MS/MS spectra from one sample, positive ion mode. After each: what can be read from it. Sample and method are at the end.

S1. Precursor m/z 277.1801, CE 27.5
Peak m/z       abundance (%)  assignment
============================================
67.055         21             C5H7+
69.071         16             C5H9+
79.055         21             C6H7+
81.071         55             C6H9+
83.086         18             C6H11+
91.055         12             C7H7+
93.070         35             C7H9+
95.050         13             C6H7O+
95.086         19             C7H11+
105.070        14             C8H9+
107.050        14             C7H7O+
107.086        21             C8H11+
109.065        12             C7H9O+
119.086        27             C9H11+
121.065        12             C8H9O+
121.102        10             C9H13+
131.086        6              C10H11+
133.102        7              C10H13+
135.081        7              C9H11O+
145.102        6              C11H13+
147.080        34             C10H11O+
149.096        23             C10H13O+
161.096        13             C11H13O+
213.164        6              C16H21+ (CH2O2 + H2O lost)
231.174        12             C16H23O+ (CH2O2 lost)
235.170        6              C15H23O2+ (C2H2O lost)
259.170        32             C17H23O2+ (H2O lost)
277.180        100            C17H25O3+ precursor
Best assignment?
The ion is C17H25O3+.

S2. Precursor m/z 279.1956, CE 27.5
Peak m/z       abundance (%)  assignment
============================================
55.019         10             C3H3O+
57.071         14             C4H9+
67.055         22             C5H7+
69.071         12             C5H9+
79.055         15             C6H7+
81.071         44             C6H9+
91.055         19             C7H7+
93.071         21             C7H9+
95.086         20             C7H11+
97.065         11             C6H9O+
101.024        12             C4H5O3+
105.070        16             C8H9+
107.086        19             C8H11+
109.065        13             C7H9O+
109.102        14             C8H13+
111.044        12             C6H7O2+
119.086        17             C9H11+
123.081        14             C8H11O+
131.086        14             C10H11+
133.101        24             C10H13+
135.117        10             C10H15+
149.023        43
151.112        16             C10H15O+
159.117        12             C12H15+
187.113        12
197.117        14             C11H17O3+ (C6H10 lost)
261.186        34             C17H25O2+ (H2O lost)
279.196        100            C17H27O3+ precursor
Identity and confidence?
The ion is C17H27O3+.

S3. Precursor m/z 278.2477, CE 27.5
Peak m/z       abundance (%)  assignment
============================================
67.055         70             C5H7+
69.071         9              C5H9+
79.055         14             C6H7+
81.071         100            C6H9+
83.086         19             C6H11+
93.070         37             C7H9+
95.086         99             C7H11+
105.070        8              C8H9+
107.086        34             C8H11+
109.102        41             C8H13+
115.965        9
121.101        34             C9H13+
123.117        18             C9H15+
131.086        8              C10H11+
133.101        8              C10H13+
135.117        18             C10H15+
137.133        9              C10H17+
144.081        20
145.102        8              C11H13+
149.133        24             C11H17+
159.117        7
163.148        22             C12H19+
170.097        33
177.164        13             C13H21+
187.149        8
243.211        36             C18H27+ (H2O + NH3 lost)
261.221        54             C18H29O+ (NH3 lost)
278.248        45             C18H32NO+ precursor
What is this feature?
The ion is C18H32NO+.

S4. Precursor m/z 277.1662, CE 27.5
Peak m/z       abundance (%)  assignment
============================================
60.056         2
72.082         5              C4H10N+
114.103        24             C5H12N3+ (*CCCCN=C(N)N)
115.087        3              C5H11N2O+
119.050        5              C8H7O+ (*C=Cc1ccc(O)cc1)
131.129        6              C5H15N4+ (*NCCCCN=C(N)N)
147.044        100            C9H7O2+ coumaroyl acylium
217.134        6              C13H17N2O+ (CH4N2O lost)
218.118        7              C13H16NO2+ (*CCCCNC(=O)C=Cc1ccc(O)cc1)
260.139        7              C14H18N3O2+ (NH3 lost)
277.166        63             C14H21N4O2+ precursor
Annotation?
Level 2: Coumaroyl agmatine | C14H20N4O2 | [M+H]+ | C(N)(N)=NCCCCNC(=O)C=Cc1ccc(O)cc1. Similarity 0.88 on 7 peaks.

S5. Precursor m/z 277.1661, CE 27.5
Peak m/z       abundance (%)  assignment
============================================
70.066         6              C4H8N+
103.055        5              C8H7+
112.087        3
131.049        100            C9H7O+
200.107        12             C13H14NO+ (CH7N3O lost)
243.113        7
259.155        4
260.139        5              C14H18N3O2+ (NH3 lost)
277.166        43             C14H21N4O2+ precursor
Identity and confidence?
C14H21N4O2+; most likely C14H20N4O2 as [M+H]+. No structure assigned.

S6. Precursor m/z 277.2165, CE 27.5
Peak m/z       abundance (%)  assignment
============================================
55.055         14             C4H7+
67.055         29             C5H7+
69.071         16             C5H9+
71.086         32             C5H11+
79.055         37             C6H7+
81.071         43             C6H9+
83.086         4              C6H11+
91.055         15             C7H7+
93.071         65             C7H9+
95.086         30             C7H11+
97.065         3              C6H9O+
99.081         12             C6H11O+
105.070        12             C8H9+
107.086        46             C8H11+
109.065        2
109.102        9              C8H13+
119.085        8              C9H11+
121.102        47             C9H13+
133.101        13             C10H13+
135.117        51             C10H15+
141.091        3              C8H13O2+
147.117        4              C11H15+
149.133        15             C11H17+
151.112        10             C10H15O+
161.132        3              C12H17+
163.111        2
179.143        41             C12H19O+ (C6H10O lost)
277.216        100            C18H29O2+ precursor
Best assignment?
The ion is C18H29O2+.

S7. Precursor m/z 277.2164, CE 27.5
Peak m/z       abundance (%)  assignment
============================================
55.055         11             C4H7+
67.055         28             C5H7+
69.071         13             C5H9+
71.086         36             C5H11+
79.055         37             C6H7+
81.071         39             C6H9+
83.086         5              C6H11+
91.055         17             C7H7+
93.070         74             C7H9+
95.050         5              C6H7O+
95.086         31             C7H11+
99.081         16             C6H11O+
105.070        16             C8H9+
107.086        44             C8H11+
109.102        11             C8H13+
119.086        17             C9H11+
121.101        44             C9H13+
131.086        5              C10H11+
133.102        5              C10H13+
135.117        54             C10H15+
147.117        4              C11H15+
149.133        13             C11H17+
151.112        14             C10H15O+
161.133        9              C12H17+
179.143        30             C12H19O+ (C6H10O lost)
235.170        10             C15H23O2+ (C3H6 lost)
259.205        5
277.216        100            C18H29O2+ precursor
Which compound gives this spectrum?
The ion is C18H29O2+.

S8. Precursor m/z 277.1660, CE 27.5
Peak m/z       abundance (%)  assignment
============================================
60.056         2
72.082         9              C4H10N+
82.066         9
108.081        3
114.103        24             C5H12N3+
115.087        2              C5H11N2O+
119.050        4              C8H7O+
131.129        6              C5H15N4+
147.044        100            C9H7O2+
198.128        3
200.119        3
217.134        5              C13H17N2O+ (CH4N2O lost)
218.117        6              C13H16NO2+ (CH5N3 lost)
259.155        17
260.140        6              C14H18N3O2+ (NH3 lost)
277.167        58             C14H21N4O2+ precursor
What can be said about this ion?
Formula C14H20N4O2, ion [M+H]+. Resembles Coumaroyl agmatine (NC(N)=NCCCCNC(=O)C=Cc1ccc(O)cc1) but not peak for peak; possibly an isomer. Compound class: Phenylpropanoids and polyketides / Cinnamic acids and derivatives. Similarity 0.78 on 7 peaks.

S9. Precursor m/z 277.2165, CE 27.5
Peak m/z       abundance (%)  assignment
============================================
55.055         10             C4H7+
57.071         2
67.055         22             C5H7+
69.071         15             C5H9+
79.055         48             C6H7+
81.071         26             C6H9+
83.086         9              C6H11+
91.055         12             C7H7+
93.071         74             C7H9+
95.050         3
95.086         19             C7H11+
97.065         3
97.102         5              C7H13+
105.070        12             C8H9+
107.086        41             C8H11+
109.102        12             C8H13+
119.086        9              C9H11+
121.102        44             C9H13+
123.117        3              C9H15+
133.102        10             C10H13+
135.117        49             C10H15+
147.117        12             C11H15+
149.133        24             C11H17+
159.118        2
161.133        6              C12H17+
235.169        7              C15H23O2+ (C3H6 lost)
259.206        3
277.216        100            C18H29O2+ precursor
What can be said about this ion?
The ion is C18H29O2+.

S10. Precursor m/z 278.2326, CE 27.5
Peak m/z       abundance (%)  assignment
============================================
56.050         3              C3H6N+
57.071         3              C4H9+
58.066         5              C3H8N+
71.086         3              C5H11+
74.061         4              C3H8NO+
86.061         5              C4H8NO+
88.076         11             C4H10NO+
104.071        4              C4H10NO2+
132.102        3              C6H14NO2+
144.081        2
162.113        1
166.107        4              C6H16NO4+
170.096        4
186.185        48             C11H24NO+ (C3H8O3 lost)
230.212        16             C13H28NO2+ (CH4O2 lost)
260.222        3              C14H30NO3+ (H2O lost)
278.233        100            C14H32NO4+ precursor
Best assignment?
The ion is C14H32NO4+. Class: Organonitrogen compounds.

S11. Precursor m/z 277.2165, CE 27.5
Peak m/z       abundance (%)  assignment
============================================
55.055         17             C4H7+
67.055         23             C5H7+
69.071         16             C5H9+
79.055         51             C6H7+
81.071         29             C6H9+
83.086         9              C6H11+
91.055         12             C7H7+
93.071         91             C7H9+
95.050         4              C6H7O+
95.086         20             C7H11+
97.101         3
105.070        10             C8H9+
107.086        57             C8H11+
109.102        12             C8H13+
119.085        7              C9H11+
121.102        48             C9H13+
131.086        4              C10H11+
133.101        12             C10H13+
135.117        46             C10H15+
143.085        3
147.117        10             C11H15+
149.133        17             C11H17+
161.132        5              C12H17+
163.148        3
173.132        3
221.154        3
235.170        9              C15H23O2+ (C3H6 lost)
277.216        100            C18H29O2+ precursor
Identity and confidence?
The ion is C18H29O2+. Class: Fatty Acyls.

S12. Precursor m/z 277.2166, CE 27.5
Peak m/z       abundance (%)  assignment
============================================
55.055         4              C4H7+
67.055         23             C5H7+
69.071         12             C5H9+
71.086         5              C5H11+
79.055         27             C6H7+
81.071         36             C6H9+
83.086         5              C6H11+
91.055         9              C7H7+
93.070         41             C7H9+
95.050         4              C6H7O+
95.086         21             C7H11+
105.070        12             C8H9+
107.086        29             C8H11+
109.101        9              C8H13+
117.070        5              C9H9+
119.086        9              C9H11+
121.102        28             C9H13+
133.101        13             C10H13+
135.117        35             C10H15+
145.101        9              C11H13+
147.117        5              C11H15+
149.133        15             C11H17+
159.117        4              C12H15+
161.133        9              C12H17+
185.133        4
235.170        5              C15H23O2+ (C3H6 lost)
259.207        5              C18H27O+ (H2O lost)
277.216        100            C18H29O2+ precursor
Annotation?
The ion is C18H29O2+.

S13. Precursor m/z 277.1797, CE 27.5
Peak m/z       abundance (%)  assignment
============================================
55.055         3
67.055         5              C5H7+
69.071         3
79.055         5              C6H7+
81.071         16             C6H9+
93.070         6              C7H9+
95.086         6              C7H11+
107.086        5              C8H11+
109.065        8              C7H9O+
109.102        3
111.044        12             C6H7O2+
119.086        4
121.101        7              C9H13+
125.060        3
133.101        4              C10H13+
135.117        5              C10H15+
137.060        100            C8H9O2+
147.117        5              C11H15+
149.096        3
161.096        5              C11H13O+
161.133        3
163.112        3
175.111        3
203.179        5              C15H23+ (C2H2O3 lost)
231.174        7              C16H23O+ (CH2O2 lost)
249.185        6              C16H25O2+ (CO lost)
259.206        3
277.180        15             C17H25O3+ precursor
Best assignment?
The ion is C17H25O3+.

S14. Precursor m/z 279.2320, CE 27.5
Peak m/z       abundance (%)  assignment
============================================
55.055         6              C4H7+
67.055         80             C5H7+
69.071         7              C5H9+
79.055         8              C6H7+
81.071         100            C6H9+
83.086         8              C6H11+
91.055         2
93.071         10             C7H9+
95.086         84             C7H11+
105.070        2
107.086        7              C8H11+
109.102        33             C8H13+
121.101        8              C9H13+
123.117        17             C9H15+
131.085        6              C10H11+
133.101        3
135.117        5              C10H15+
137.133        12             C10H17+
149.132        5              C11H17+
151.149        2
159.117        3
173.132        8
209.154        5              C13H21O2+ (C5H10 lost)
261.222        2
279.232        39             C18H31O2+ precursor
Best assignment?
The ion is C18H31O2+. Class: Fatty Acyls.

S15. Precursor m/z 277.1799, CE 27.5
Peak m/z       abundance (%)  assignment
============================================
55.055         3
67.055         5              C5H7+
69.071         5              C5H9+
79.055         6              C6H7+
81.071         21             C6H9+
83.086         3
93.070         9              C7H9+
95.086         8              C7H11+
105.070        3
107.086        9              C8H11+
109.065        8              C7H9O+
109.102        4              C8H13+
111.044        12             C6H7O2+
119.086        3
121.101        7              C9H13+
125.060        2
133.101        4              C10H13+
135.117        11             C10H15+
137.060        100            C8H9O2+
147.117        6              C11H15+
149.096        3
149.133        10             C11H17+
161.096        5              C11H13O+
175.112        3
203.179        5              C15H23+ (C2H2O3 lost)
231.174        6              C16H23O+ (CH2O2 lost)
249.185        5              C16H25O2+ (CO lost)
277.180        17             C17H25O3+ precursor
Which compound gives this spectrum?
The ion is C17H25O3+.

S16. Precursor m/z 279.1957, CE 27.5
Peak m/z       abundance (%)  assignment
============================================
67.055         11             C5H7+
71.086         7              C5H11+
79.055         17             C6H7+
81.071         100            C6H9+
83.086         5              C6H11+
91.055         11             C7H7+
93.071         11             C7H9+
95.050         9              C6H7O+
95.086         12             C7H11+
99.081         4              C6H11O+
105.070        7              C8H9+
107.086        7              C8H11+
109.065        88             C7H9O+
109.102        6              C8H13+
119.086        10             C9H11+
121.102        4              C9H13+
131.086        5              C10H11+
133.102        14             C10H13+
137.096        10             C9H13O+
145.101        4              C11H13+
149.023        10
149.096        10             C10H13O+
151.112        7              C10H15O+
161.097        7              C11H13O+
163.112        4              C11H15O+
179.107        6              C11H15O2+
261.185        33             C17H25O2+ (H2O lost)
279.196        61             C17H27O3+ precursor
Identity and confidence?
The ion is C17H27O3+.

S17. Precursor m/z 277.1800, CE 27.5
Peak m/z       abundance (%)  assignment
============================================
55.019         3
55.055         4              C4H7+
67.055         8              C5H7+
69.071         7              C5H9+
79.055         8              C6H7+
81.071         21             C6H9+
93.071         11             C7H9+
95.086         8              C7H11+
105.070        4              C8H9+
107.086        9              C8H11+
109.065        9              C7H9O+
109.102        4              C8H13+
111.044        12             C6H7O2+
119.086        4              C9H11+
121.102        6              C9H13+
133.102        6              C10H13+
135.117        7              C10H15+
137.060        100            C8H9O2+
147.117        7              C11H15+
149.097        3
149.132        3
161.096        5              C11H13O+
161.133        4
163.112        4
203.180        4
231.175        5              C16H23O+ (CH2O2 lost)
249.186        7              C16H25O2+ (CO lost)
277.180        17             C17H25O3+ precursor
Annotation?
The ion is C17H25O3+.

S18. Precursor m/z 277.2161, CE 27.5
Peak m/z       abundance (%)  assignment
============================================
55.019         7              C3H3O+
55.055         7              C4H7+
67.055         20             C5H7+
69.071         9              C5H9+
71.086         13             C5H11+
79.055         22             C6H7+
81.071         29             C6H9+
83.086         7              C6H11+
91.055         11             C7H7+
93.071         36             C7H9+
95.086         14             C7H11+
97.065         6              C6H9O+
99.081         12             C6H11O+
105.070        9              C8H9+
107.086        20             C8H11+
109.102        11             C8H13+
119.086        10             C9H11+
121.102        13             C9H13+
133.101        9              C10H13+
135.117        19             C10H15+
145.101        7              C11H13+
147.117        10             C11H15+
149.133        9              C11H17+
151.112        7              C10H15O+
161.132        11             C12H17+
163.112        10             C11H15O+
259.206        11             C18H27O+ (H2O lost)
277.216        100            C18H29O2+ precursor
What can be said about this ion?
The ion is C18H29O2+.

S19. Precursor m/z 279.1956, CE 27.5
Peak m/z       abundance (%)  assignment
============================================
55.019         6              C3H3O+
57.034         5              C3H5O+
67.055         22             C5H7+
69.071         17             C5H9+
79.055         10             C6H7+
81.034         15             C5H5O+
81.071         38             C6H9+
91.055         10             C7H7+
93.071         13             C7H9+
95.050         7              C6H7O+
95.086         100            C7H11+
97.065         9              C6H9O+
105.070        11             C8H9+
107.086        7              C8H11+
111.044        5              C6H7O2+
117.070        5              C9H9+
119.085        7              C9H11+
121.065        7              C8H9O+
123.081        30             C8H11O+
133.101        8              C10H13+
135.117        5              C10H15+
137.097        7              C9H13O+
151.112        8              C10H15O+
159.102        6              C8H15O3+
181.123        10             C11H17O2+ (C6H10O lost)
197.117        5              C11H17O3+ (C6H10 lost)
261.185        19             C17H25O2+ (H2O lost)
279.195        19             C17H27O3+ precursor
What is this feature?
The ion is C17H27O3+.

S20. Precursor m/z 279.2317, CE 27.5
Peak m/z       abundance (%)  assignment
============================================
55.055         6              C4H7+
57.071         24             C4H9+
67.055         51             C5H7+
79.055         14             C6H7+
81.071         47             C6H9+
83.086         15             C6H11+
85.102         86             C6H13+
91.055         13             C7H7+
93.071         20             C7H9+
95.086         43             C7H11+
107.086        13             C8H11+
109.102        21             C8H13+
113.096        77             C7H13O+
121.101        9              C9H13+
123.117        6              C9H15+
131.086        11             C10H11+
133.101        44             C10H13+
135.117        11             C10H15+
149.024        25
149.096        11             C10H13O+
149.133        32             C11H17+
151.112        15             C10H15O+
165.128        6              C11H17O+
167.143        13             C11H19O+
186.091        9
243.210        6
261.222        18             C18H29O+ (H2O lost)
279.232        100            C18H31O2+ precursor
Annotation?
The ion is C18H31O2+.

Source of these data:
Species named by the depositors: Selaginella moellendorffii
MS platform: Q Exactive
Study: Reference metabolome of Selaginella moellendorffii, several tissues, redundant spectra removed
